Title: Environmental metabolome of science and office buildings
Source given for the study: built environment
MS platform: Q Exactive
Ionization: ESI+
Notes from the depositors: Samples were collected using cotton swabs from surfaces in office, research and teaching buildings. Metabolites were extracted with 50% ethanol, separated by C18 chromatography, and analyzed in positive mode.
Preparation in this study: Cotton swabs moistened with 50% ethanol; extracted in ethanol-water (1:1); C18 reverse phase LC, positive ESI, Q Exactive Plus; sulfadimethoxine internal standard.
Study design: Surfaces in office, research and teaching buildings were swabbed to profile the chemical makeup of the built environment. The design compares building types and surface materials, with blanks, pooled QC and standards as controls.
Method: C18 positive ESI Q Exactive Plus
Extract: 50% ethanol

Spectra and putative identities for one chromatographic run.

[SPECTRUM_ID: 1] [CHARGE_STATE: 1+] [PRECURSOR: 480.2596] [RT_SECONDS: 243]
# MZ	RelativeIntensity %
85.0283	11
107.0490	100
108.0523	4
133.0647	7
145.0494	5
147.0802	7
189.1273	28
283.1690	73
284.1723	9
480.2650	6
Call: 2-[1,7-bis(4-hydroxyphenyl)heptan-3-yloxy]-6-(hydroxymethyl)oxane-3,4,5-triol, C25H34O8, [M+NH4]+, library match (level 2). SMILES OCC1OC(OC(CCCCc2ccc(O)cc2)CCc2ccc(O)cc2)C(O)C(O)C1O A positional isomer or stereoisomer could give the same spectrum.
Peaks:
  283.1690 C19H23O2+
  189.1273 C13H17O+
  147.0802 C10H11O+
  145.0494 C6H9O4+
  133.0647 C9H9O+
  107.0490 C7H7O+
  85.0283 C4H5O2+

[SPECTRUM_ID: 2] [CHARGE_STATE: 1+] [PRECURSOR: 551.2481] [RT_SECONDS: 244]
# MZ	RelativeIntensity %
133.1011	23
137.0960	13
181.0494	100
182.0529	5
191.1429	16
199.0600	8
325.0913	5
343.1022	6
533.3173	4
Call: Likely formula C28H38O11 ([M+H]+, ion C28H39O11+). Likely class: Tannins. Estimated probability 0.96.
Peaks:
  343.1022 C15H19O9+
  325.0913 C15H17O8+
  199.0600 C9H11O5+
  191.1429 C13H19O+
  181.0494 C9H9O4+
  137.0960 C9H13O+
  133.1011 C10H13+
Ranked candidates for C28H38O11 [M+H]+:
  COc1cc(C(=O)OCC2OC(OC(C)C=CC3C(C)=CC(=O)CC3(C)C)C(O)C(O)C2O)cc(OC)c1O (in silico) 0.22
  not listed 0.78

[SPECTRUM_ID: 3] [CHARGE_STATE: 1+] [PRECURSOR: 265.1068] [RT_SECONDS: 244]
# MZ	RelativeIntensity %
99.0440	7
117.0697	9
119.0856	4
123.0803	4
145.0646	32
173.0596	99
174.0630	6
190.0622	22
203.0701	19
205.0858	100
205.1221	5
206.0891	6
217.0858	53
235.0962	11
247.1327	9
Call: The ion is C14H17O5+. Estimated probability 1.00.
Peaks:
  235.0962 C13H15O4+ loss of CH2O
  217.0858 C13H13O3+ loss of CH4O2
  205.0858 C12H13O3+ loss of C2H4O2
  203.0701 C12H11O3+ loss of C2H6O2
  190.0622 C11H10O3+•
  173.0596 C11H9O2+ loss of C3H8O3
  145.0646 C10H9O+
  119.0856 C9H11+
  117.0697 C9H9+
  99.0440 C5H7O2+

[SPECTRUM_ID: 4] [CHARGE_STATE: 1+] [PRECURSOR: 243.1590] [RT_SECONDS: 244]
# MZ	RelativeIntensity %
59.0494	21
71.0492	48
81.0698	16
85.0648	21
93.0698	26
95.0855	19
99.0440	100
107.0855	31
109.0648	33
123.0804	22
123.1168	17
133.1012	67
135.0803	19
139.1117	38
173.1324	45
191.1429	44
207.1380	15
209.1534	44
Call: Likely formula C13H22O4 ([M+H]+, ion C13H23O4+). Estimated probability 0.89.
Peaks:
  207.1380 C13H19O2+ loss of 2 H2O
  139.1117 C9H15O+
  133.1012 C10H13+
  123.1168 C9H15+
  109.0648 C7H9O+
  107.0855 C8H11+
  99.0440 C5H7O2+
  95.0855 C7H11+
  93.0698 C7H9+
  85.0648 C5H9O+
  81.0698 C6H9+
  71.0492 C4H7O+
  59.0494 C3H7O+

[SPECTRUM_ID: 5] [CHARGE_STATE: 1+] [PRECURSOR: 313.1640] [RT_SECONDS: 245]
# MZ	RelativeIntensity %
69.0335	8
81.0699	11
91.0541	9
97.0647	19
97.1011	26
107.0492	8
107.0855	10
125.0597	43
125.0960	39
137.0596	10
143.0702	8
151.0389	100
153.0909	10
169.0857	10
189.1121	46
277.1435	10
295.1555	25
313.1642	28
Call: Likely formula C16H24O6 ([M+H]+, ion C16H25O6+). Estimated probability 0.84.
Peaks:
  313.1642 C16H25O6+ precursor
  277.1435 C16H21O4+ loss of 2 H2O
  189.1121 C9H17O4+
  169.0857 C9H13O3+
  153.0909 C9H13O2+
  151.0389 C8H7O3+
  143.0702 C7H11O3+
  137.0596 C8H9O2+
  125.0597 C7H9O2+
  107.0855 C8H11+
  107.0492 C7H7O+
  97.1011 C7H13+
  97.0647 C6H9O+
  91.0541 C7H7+
  81.0699 C6H9+
  69.0335 C4H5O+

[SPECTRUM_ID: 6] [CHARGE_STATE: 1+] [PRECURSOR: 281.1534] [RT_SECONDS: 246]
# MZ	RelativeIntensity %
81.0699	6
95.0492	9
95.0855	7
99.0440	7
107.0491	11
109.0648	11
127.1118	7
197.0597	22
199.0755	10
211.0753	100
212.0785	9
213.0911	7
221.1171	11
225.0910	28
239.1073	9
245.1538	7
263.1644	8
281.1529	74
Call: Likely formula C19H20O2 ([M+H]+, ion C19H21O2+). Estimated probability 0.96.
Peaks:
  281.1529 C19H21O2+ precursor
  239.1073 C16H15O2+ loss of C3H6
  225.0910 C15H13O2+ loss of C4H8
  213.0911 C14H13O2+ loss of C5H8
  211.0753 C14H11O2+ loss of C5H10
  199.0755 C13H11O2+ loss of C6H10
  197.0597 C13H9O2+ loss of C6H12
  127.1118 C8H15O+
  109.0648 C7H9O+
  107.0491 C7H7O+
  99.0440 C5H7O2+
  95.0855 C7H11+
  95.0492 C6H7O+
  81.0699 C6H9+
Ranked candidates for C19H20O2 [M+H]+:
  Oc1ccc2cc1Oc1ccc(cc1)CCCC=CCC2 0.37
  CC1(C2CC2)c2cc(ccc2O)CCc2ccc(O)c1c2 0.04
  not listed 0.59

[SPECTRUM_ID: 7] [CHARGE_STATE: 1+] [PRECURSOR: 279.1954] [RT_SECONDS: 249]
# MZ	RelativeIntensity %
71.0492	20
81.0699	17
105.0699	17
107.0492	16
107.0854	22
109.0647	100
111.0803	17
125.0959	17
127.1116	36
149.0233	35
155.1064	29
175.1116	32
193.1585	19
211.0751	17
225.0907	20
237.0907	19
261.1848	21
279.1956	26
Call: The ion is C17H27O3+. Estimated probability 0.99.
Peaks:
  279.1956 C17H27O3+ precursor
  261.1848 C17H25O2+ loss of H2O
  193.1585 C13H21O+ loss of C4H6O2
  175.1116 C12H15O+
  155.1064 C9H15O2+
  127.1116 C8H15O+
  111.0803 C7H11O+
  109.0647 C7H9O+
  107.0854 C8H11+
  107.0492 C7H7O+
  105.0699 C8H9+
  81.0699 C6H9+
  71.0492 C4H7O+

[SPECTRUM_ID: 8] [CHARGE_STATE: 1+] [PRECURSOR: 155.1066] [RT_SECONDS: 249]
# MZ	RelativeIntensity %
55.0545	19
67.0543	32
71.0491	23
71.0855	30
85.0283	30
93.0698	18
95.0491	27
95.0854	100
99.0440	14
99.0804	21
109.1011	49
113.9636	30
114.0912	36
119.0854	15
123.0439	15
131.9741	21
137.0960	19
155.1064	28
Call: The ion is C9H15O2+. Estimated probability 1.00.
Peaks:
  155.1064 C9H15O2+ precursor
  137.0960 C9H13O+ loss of H2O
  119.0854 C9H11+ loss of 2 H2O
  109.1011 C8H13+ loss of CH2O2
  99.0804 C6H11O+ loss of C3H4O
  99.0440 C5H7O2+ loss of C4H8
  95.0854 C7H11+ loss of C2H4O2
  95.0491 C6H7O+ loss of C3H8O
  93.0698 C7H9+ loss of C2H6O2
  85.0283 C4H5O2+ loss of C5H10
  71.0855 C5H11+ loss of C4H4O2
  71.0491 C4H7O+ loss of C5H8O
  67.0543 C5H7+ loss of C4H8O2
  55.0545 C4H7+
Ranked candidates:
  5-pentyl-3H-furan-2-one, CCCCCC1=CCC(=O)O1 as [M+H]+ 0.10
  4-oxononanoic acid, CCCCCC(=O)CCC(=O)O as [M+H-H2O]+ 0.06
  not listed 0.84

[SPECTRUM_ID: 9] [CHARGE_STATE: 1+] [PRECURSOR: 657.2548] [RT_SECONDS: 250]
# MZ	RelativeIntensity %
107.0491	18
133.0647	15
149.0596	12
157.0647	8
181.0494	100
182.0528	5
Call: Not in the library, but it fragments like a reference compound (O=C(CCc1ccc(O)cc1)CC(CCc1ccc(O)cc1)OC1OC(COC(=O)C=Cc2ccc(O)cc2)C(O)C(O)C1O) offset by +34.0055 = +H2O2. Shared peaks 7, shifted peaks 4. Formula C34H40O13, [M+H]+. Suggests two hydroxyls across a double bond. The scaffold is a hypothesis.
Peaks:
  181.0494 C9H9O4+
  157.0647 C11H9O+
  149.0596 C9H9O2+
  133.0647 C9H9O+
  107.0491 C7H7O+

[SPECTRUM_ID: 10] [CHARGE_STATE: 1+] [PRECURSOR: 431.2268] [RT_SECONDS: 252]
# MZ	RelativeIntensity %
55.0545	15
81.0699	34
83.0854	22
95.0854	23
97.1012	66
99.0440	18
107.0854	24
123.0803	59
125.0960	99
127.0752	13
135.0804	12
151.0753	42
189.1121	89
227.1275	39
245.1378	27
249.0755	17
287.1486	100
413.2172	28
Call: The ion is C21H35O9+. Estimated probability 0.97.
Peaks:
  413.2172 C21H33O8+ loss of H2O
  287.1486 C14H23O6+
  245.1378 C12H21O5+
  227.1275 C12H19O4+
  189.1121 C9H17O4+
  151.0753 C9H11O2+
  135.0804 C9H11O+
  127.0752 C7H11O2+
  107.0854 C8H11+
  99.0440 C5H7O2+
  97.1012 C7H13+
  95.0854 C7H11+
  83.0854 C6H11+
  81.0699 C6H9+
  55.0545 C4H7+

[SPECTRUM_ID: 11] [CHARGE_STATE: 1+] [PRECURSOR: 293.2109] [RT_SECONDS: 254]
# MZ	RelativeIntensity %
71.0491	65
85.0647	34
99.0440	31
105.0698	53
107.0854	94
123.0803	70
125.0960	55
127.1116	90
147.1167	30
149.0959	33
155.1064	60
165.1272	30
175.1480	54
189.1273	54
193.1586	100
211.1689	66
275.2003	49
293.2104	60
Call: The ion is C18H29O3+. Estimated probability 1.00.
Peaks:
  293.2104 C18H29O3+ precursor
  275.2003 C18H27O2+ loss of H2O
  211.1689 C13H23O2+ loss of C5H6O
  193.1586 C13H21O+
  189.1273 C13H17O+
  175.1480 C13H19+
  165.1272 C11H17O+
  155.1064 C9H15O2+
  149.0959 C10H13O+
  147.1167 C11H15+
  127.1116 C8H15O+
  107.0854 C8H11+
  105.0698 C8H9+
  99.0440 C5H7O2+
  85.0647 C5H9O+
  71.0491 C4H7O+

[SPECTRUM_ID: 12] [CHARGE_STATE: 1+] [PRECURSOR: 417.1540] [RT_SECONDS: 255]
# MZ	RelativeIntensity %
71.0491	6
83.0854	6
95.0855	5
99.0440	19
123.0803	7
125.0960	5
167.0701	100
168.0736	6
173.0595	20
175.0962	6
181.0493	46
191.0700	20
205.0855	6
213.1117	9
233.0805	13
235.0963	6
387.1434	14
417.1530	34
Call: The ion is C22H25O8+. Estimated probability 0.96.
Peaks:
  417.1530 C22H25O8+ precursor
  387.1434 C21H23O7+ loss of CH2O
  235.0963 C13H15O4+
  233.0805 C13H13O4+
  213.1117 C11H17O4+
  205.0855 C12H13O3+
  191.0700 C11H11O3+
  181.0493 C9H9O4+
  175.0962 C8H15O4+
  173.0595 C11H9O2+
  167.0701 C9H11O3+
  99.0440 C5H7O2+
  95.0855 C7H11+
  83.0854 C6H11+
  71.0491 C4H7O+

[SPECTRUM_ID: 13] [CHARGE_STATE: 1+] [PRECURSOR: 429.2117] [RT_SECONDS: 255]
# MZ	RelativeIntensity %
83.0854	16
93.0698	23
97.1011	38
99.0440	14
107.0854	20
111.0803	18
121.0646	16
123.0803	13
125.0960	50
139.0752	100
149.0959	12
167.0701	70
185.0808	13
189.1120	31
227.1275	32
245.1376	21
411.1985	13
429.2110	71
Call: The ion is C21H33O9+. Estimated probability 0.95.
Peaks:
  429.2110 C21H33O9+ precursor
  245.1376 C12H21O5+
  227.1275 C12H19O4+
  189.1120 C9H17O4+
  185.0808 C9H13O4+
  167.0701 C9H11O3+
  149.0959 C10H13O+
  139.0752 C8H11O2+
  121.0646 C8H9O+
  111.0803 C7H11O+
  107.0854 C8H11+
  99.0440 C5H7O2+
  97.1011 C7H13+
  93.0698 C7H9+
  83.0854 C6H11+

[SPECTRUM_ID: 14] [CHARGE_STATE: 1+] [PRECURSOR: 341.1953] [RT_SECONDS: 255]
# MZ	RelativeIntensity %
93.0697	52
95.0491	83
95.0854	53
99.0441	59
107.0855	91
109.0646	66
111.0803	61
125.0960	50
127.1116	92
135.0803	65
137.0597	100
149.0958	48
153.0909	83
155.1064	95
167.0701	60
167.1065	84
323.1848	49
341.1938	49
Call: The ion is C18H29O6+. Estimated probability 0.94.
Peaks:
  341.1938 C18H29O6+ precursor
  323.1848 C18H27O5+ loss of H2O
  167.1065 C10H15O2+
  167.0701 C9H11O3+
  155.1064 C9H15O2+
  153.0909 C9H13O2+
  149.0958 C10H13O+
  137.0597 C8H9O2+
  135.0803 C9H11O+
  127.1116 C8H15O+
  111.0803 C7H11O+
  109.0646 C7H9O+
  107.0855 C8H11+
  99.0441 C5H7O2+
  95.0854 C7H11+
  95.0491 C6H7O+
  93.0697 C7H9+

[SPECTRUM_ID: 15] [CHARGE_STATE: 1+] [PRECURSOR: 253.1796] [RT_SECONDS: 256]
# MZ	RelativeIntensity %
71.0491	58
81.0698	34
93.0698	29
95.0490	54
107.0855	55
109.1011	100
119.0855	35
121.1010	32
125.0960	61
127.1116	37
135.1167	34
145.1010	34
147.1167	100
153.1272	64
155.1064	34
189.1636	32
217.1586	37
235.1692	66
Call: The ion is C15H25O3+. Estimated probability 1.00.
Peaks:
  235.1692 C15H23O2+ loss of H2O
  217.1586 C15H21O+ loss of 2 H2O
  189.1636 C14H21+ loss of CH2O2 + H2O
  155.1064 C9H15O2+ loss of C6H10O
  153.1272 C10H17O+
  147.1167 C11H15+
  135.1167 C10H15+
  127.1116 C8H15O+
  119.0855 C9H11+
  109.1011 C8H13+
  107.0855 C8H11+
  95.0490 C6H7O+
  93.0698 C7H9+
  81.0698 C6H9+
  71.0491 C4H7O+

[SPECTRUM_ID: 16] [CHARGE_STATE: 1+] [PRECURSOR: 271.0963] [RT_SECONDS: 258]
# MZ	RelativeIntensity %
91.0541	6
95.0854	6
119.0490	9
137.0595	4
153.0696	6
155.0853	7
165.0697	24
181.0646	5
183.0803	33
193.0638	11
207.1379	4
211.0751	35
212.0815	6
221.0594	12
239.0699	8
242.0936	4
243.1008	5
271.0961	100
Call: The ion is C16H15O4+. Likely class: Stilbenes. Estimated probability 1.00.
Peaks:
  271.0961 C16H15O4+ precursor
  243.1008 C15H15O3+ loss of CO
  242.0936 C15H14O3+•
  239.0699 C15H11O3+ loss of CH4O
  221.0594 C15H9O2+ loss of CH6O2
  211.0751 C14H11O2+ loss of C2H4O2
  193.0638 C14H9O+ loss of C2H6O3
  183.0803 C13H11O+ loss of C3H4O3
  181.0646 C13H9O+ loss of C3H6O3
  165.0697 C13H9+
  155.0853 C12H11+
  153.0696 C12H9+
  137.0595 C8H9O2+
  119.0490 C8H7O+
  91.0541 C7H7+

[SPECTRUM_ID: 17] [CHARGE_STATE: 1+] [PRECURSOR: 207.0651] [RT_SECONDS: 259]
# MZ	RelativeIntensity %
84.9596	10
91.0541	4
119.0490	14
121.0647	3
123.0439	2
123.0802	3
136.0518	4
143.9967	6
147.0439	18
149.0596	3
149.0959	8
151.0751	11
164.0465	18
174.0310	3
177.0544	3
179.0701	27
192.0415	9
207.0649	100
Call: The ion is C11H11O4+. Estimated probability 1.00.
Peaks:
  207.0649 C11H11O4+ precursor
  192.0415 C10H8O4+•
  179.0701 C10H11O3+ loss of CO
  177.0544 C10H9O3+ loss of CH2O
  164.0465 C9H8O3+•
  151.0751 C9H11O2+ loss of C2O2
  149.0596 C9H9O2+ loss of C2H2O2
  147.0439 C9H7O2+ loss of C2H4O2
  136.0518 C8H8O2+•
  123.0439 C7H7O2+ loss of C4H4O2
  121.0647 C8H9O+ loss of C3H2O3
  119.0490 C8H7O+ loss of C3H4O3
  91.0541 C7H7+

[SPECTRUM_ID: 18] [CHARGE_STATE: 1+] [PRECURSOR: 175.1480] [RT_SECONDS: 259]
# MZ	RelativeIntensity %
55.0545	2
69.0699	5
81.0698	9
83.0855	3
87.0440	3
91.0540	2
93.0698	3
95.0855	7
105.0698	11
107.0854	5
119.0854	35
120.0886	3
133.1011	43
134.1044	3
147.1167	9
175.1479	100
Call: The ion is C13H19+. Estimated probability 1.00.
Peaks:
  175.1479 C13H19+ precursor
  147.1167 C11H15+ loss of C2H4
  133.1011 C10H13+ loss of C3H6
  119.0854 C9H11+ loss of C4H8
  107.0854 C8H11+ loss of C5H8
  105.0698 C8H9+ loss of C5H10
  95.0855 C7H11+ loss of C6H8
  93.0698 C7H9+ loss of C6H10
  91.0540 C7H7+ loss of C6H12
  83.0855 C6H11+ loss of C7H8
  81.0698 C6H9+ loss of C7H10
  69.0699 C5H9+
  55.0545 C4H7+
Ranked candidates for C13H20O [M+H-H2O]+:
  2,5,5-trimethyl-1,3,6,7-tetrahydronaphthalen-2-ol, CC1(O)CC=C2C(=CCCC2(C)C)C1 0.12
  CC1=CC2=CC(O)CC(C)(C)C2CC1 (in silico) 0.03
  not listed 0.85

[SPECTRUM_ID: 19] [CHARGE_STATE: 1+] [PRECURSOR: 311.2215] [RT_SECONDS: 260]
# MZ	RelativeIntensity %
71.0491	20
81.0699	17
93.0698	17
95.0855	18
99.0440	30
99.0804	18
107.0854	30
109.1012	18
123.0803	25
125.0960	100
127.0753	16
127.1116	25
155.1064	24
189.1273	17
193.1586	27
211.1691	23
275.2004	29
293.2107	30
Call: The ion is C18H31O4+. Estimated probability 1.00.
Peaks:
  293.2107 C18H29O3+ loss of H2O
  275.2004 C18H27O2+ loss of 2 H2O
  211.1691 C13H23O2+
  193.1586 C13H21O+
  155.1064 C9H15O2+
  127.1116 C8H15O+
  127.0753 C7H11O2+
  109.1012 C8H13+
  107.0854 C8H11+
  99.0804 C6H11O+
  99.0440 C5H7O2+
  95.0855 C7H11+
  93.0698 C7H9+
  81.0699 C6H9+
  71.0491 C4H7O+

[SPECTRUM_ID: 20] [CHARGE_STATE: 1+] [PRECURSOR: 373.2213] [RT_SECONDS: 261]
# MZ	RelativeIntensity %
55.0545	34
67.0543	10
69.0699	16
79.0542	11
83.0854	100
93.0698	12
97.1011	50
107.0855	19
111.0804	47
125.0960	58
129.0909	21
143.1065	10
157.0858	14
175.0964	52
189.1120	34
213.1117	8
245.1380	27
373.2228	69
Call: Best ion formula, uncertain: C19H33O7+. Estimated probability 0.88.
Peaks:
  373.2228 C19H33O7+ precursor
  245.1380 C12H21O5+
  213.1117 C11H17O4+
  189.1120 C9H17O4+
  175.0964 C8H15O4+
  157.0858 C8H13O3+
  143.1065 C8H15O2+
  129.0909 C7H13O2+
  111.0804 C7H11O+
  107.0855 C8H11+
  97.1011 C7H13+
  93.0698 C7H9+
  83.0854 C6H11+
  79.0542 C6H7+
  69.0699 C5H9+
  67.0543 C5H7+
  55.0545 C4H7+

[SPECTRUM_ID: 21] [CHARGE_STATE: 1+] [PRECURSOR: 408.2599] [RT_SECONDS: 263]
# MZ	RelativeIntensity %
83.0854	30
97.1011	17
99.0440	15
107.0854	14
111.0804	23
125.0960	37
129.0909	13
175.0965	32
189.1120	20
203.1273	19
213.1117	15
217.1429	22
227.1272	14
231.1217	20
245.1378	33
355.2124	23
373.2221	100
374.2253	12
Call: Likely formula C19H34O8 ([M+NH4]+, ion C19H38NO8+). Estimated probability 0.98.
Peaks:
  373.2221 C19H33O7+ loss of H2O + NH3
  355.2124 C19H31O6+ loss of 2 H2O + NH3
  245.1378 C12H21O5+
  231.1217 C11H19O5+
  217.1429 C11H21O4+
  213.1117 C11H17O4+
  203.1273 C10H19O4+
  189.1120 C9H17O4+
  175.0965 C8H15O4+
  129.0909 C7H13O2+
  111.0804 C7H11O+
  107.0854 C8H11+
  99.0440 C5H7O2+
  97.1011 C7H13+
  83.0854 C6H11+

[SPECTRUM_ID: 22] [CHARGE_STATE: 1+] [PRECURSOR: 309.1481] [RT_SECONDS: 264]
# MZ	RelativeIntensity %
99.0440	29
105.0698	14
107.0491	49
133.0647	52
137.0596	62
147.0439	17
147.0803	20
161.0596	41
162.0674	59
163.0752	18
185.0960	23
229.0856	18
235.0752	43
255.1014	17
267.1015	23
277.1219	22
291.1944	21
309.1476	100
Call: The ion is C20H21O3+. Estimated probability 0.97.
Peaks:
  309.1476 C20H21O3+ precursor
  277.1219 C19H17O2+ loss of CH4O
  267.1015 C17H15O3+ loss of C3H6
  255.1014 C16H15O3+ loss of C4H6
  235.0752 C16H11O2+ loss of C4H10O
  229.0856 C14H13O3+ loss of C6H8
  185.0960 C13H13O+
  163.0752 C10H11O2+
  162.0674 C10H10O2+•
  161.0596 C10H9O2+
  147.0803 C10H11O+
  147.0439 C9H7O2+
  137.0596 C8H9O2+
  133.0647 C9H9O+
  107.0491 C7H7O+
  105.0698 C8H9+
  99.0440 C5H7O2+

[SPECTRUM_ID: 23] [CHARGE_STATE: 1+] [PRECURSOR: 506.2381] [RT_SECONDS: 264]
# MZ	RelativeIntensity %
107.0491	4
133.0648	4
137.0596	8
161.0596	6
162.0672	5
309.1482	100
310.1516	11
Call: Likely formula C26H32O9 ([M+NH4]+, ion C26H36NO9+). Estimated probability 0.97.
Peaks:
  309.1482 C20H21O3+
  161.0596 C10H9O2+
  137.0596 C8H9O2+
  133.0648 C9H9O+
  107.0491 C7H7O+

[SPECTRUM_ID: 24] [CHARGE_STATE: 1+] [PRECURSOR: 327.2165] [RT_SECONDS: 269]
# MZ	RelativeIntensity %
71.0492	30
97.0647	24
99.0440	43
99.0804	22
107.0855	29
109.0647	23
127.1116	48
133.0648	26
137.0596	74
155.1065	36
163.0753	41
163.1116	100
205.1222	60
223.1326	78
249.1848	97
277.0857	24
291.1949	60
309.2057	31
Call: The ion is C18H31O5+. Estimated probability 0.95.
Peaks:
  309.2057 C18H29O4+ loss of H2O
  291.1949 C18H27O3+ loss of 2 H2O
  249.1848 C16H25O2+ loss of C2H6O3
  223.1326 C13H19O3+
  163.1116 C11H15O+
  163.0753 C10H11O2+
  155.1065 C9H15O2+
  137.0596 C8H9O2+
  133.0648 C9H9O+
  127.1116 C8H15O+
  109.0647 C7H9O+
  107.0855 C8H11+
  99.0804 C6H11O+
  99.0440 C5H7O2+
  97.0647 C6H9O+
  71.0492 C4H7O+

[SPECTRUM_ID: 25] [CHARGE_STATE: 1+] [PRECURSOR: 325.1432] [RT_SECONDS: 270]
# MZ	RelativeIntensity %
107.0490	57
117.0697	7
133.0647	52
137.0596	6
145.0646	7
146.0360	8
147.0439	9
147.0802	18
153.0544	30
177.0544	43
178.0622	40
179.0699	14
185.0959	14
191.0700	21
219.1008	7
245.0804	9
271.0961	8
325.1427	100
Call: The ion is C20H21O4+. Estimated probability 0.99.
Peaks:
  325.1427 C20H21O4+ precursor
  271.0961 C16H15O4+ loss of C4H6
  245.0804 C14H13O4+ loss of C6H8
  219.1008 C13H15O3+
  191.0700 C11H11O3+
  185.0959 C13H13O+
  179.0699 C10H11O3+
  178.0622 C10H10O3+•
  177.0544 C10H9O3+
  153.0544 C8H9O3+
  147.0802 C10H11O+
  147.0439 C9H7O2+
  146.0360 C9H6O2+•
  145.0646 C10H9O+
  137.0596 C8H9O2+
  133.0647 C9H9O+
  117.0697 C9H9+
  107.0490 C7H7O+

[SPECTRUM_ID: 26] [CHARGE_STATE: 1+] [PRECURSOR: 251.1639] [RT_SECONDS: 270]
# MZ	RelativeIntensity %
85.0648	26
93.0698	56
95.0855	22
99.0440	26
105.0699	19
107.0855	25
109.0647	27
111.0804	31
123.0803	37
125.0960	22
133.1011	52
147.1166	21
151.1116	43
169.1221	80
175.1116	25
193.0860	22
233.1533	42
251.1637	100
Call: The ion is C15H23O3+. Estimated probability 1.00.
Peaks:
  251.1637 C15H23O3+ precursor
  233.1533 C15H21O2+ loss of H2O
  193.0860 C11H13O3+ loss of C4H10
  175.1116 C12H15O+ loss of C3H8O2
  169.1221 C10H17O2+ loss of C5H6O
  151.1116 C10H15O+
  147.1166 C11H15+
  133.1011 C10H13+
  111.0804 C7H11O+
  109.0647 C7H9O+
  107.0855 C8H11+
  105.0699 C8H9+
  99.0440 C5H7O2+
  95.0855 C7H11+
  93.0698 C7H9+
  85.0648 C5H9O+

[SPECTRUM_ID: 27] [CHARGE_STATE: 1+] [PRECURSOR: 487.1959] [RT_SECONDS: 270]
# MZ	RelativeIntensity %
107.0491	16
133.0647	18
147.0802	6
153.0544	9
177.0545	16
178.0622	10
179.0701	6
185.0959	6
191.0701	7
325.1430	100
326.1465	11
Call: Precursor ion composition C26H31O9+; no structure assigned.
Peaks:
  325.1430 C20H21O4+
  191.0701 C11H11O3+
  185.0959 C13H13O+
  179.0701 C10H11O3+
  178.0622 C10H10O3+•
  177.0545 C10H9O3+
  153.0544 C8H9O3+
  147.0802 C10H11O+
  133.0647 C9H9O+
  107.0491 C7H7O+

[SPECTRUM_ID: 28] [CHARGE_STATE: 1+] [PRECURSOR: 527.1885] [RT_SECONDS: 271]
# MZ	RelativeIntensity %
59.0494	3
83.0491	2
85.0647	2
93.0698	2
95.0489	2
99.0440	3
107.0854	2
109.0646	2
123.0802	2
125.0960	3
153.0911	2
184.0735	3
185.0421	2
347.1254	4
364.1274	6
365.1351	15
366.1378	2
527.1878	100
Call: Likely formula C26H32O10 ([M+Na]+, ion C26H32NaO10+). Estimated probability 0.96.
Peaks:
  527.1878 C26H32NaO10+ precursor
  365.1351 C20H22NaO5+
  364.1274 C20H21NaO5+•
  347.1254 C20H20NaO4+
  185.0421 C6H10NaO5+
  184.0735 C9H12O4+•
  153.0911 C9H13O2+
  109.0646 C7H9O+
  107.0854 C8H11+
  99.0440 C5H7O2+
  95.0489 C6H7O+
  93.0698 C7H9+
  85.0647 C5H9O+
  83.0491 C5H7O+
  59.0494 C3H7O+

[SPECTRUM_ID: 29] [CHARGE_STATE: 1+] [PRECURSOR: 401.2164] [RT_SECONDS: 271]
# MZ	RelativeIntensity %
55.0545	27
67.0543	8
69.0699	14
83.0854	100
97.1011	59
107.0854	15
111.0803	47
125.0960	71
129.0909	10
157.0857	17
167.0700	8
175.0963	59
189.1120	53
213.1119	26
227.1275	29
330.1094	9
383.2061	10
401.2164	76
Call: Best ion formula, uncertain: C20H33O8+. Estimated probability 0.70.
Peaks:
  401.2164 C20H33O8+ precursor
  383.2061 C20H31O7+ loss of H2O
  227.1275 C12H19O4+
  213.1119 C11H17O4+
  189.1120 C9H17O4+
  175.0963 C8H15O4+
  167.0700 C9H11O3+
  157.0857 C8H13O3+
  129.0909 C7H13O2+
  111.0803 C7H11O+
  107.0854 C8H11+
  97.1011 C7H13+
  83.0854 C6H11+
  69.0699 C5H9+
  67.0543 C5H7+
  55.0545 C4H7+
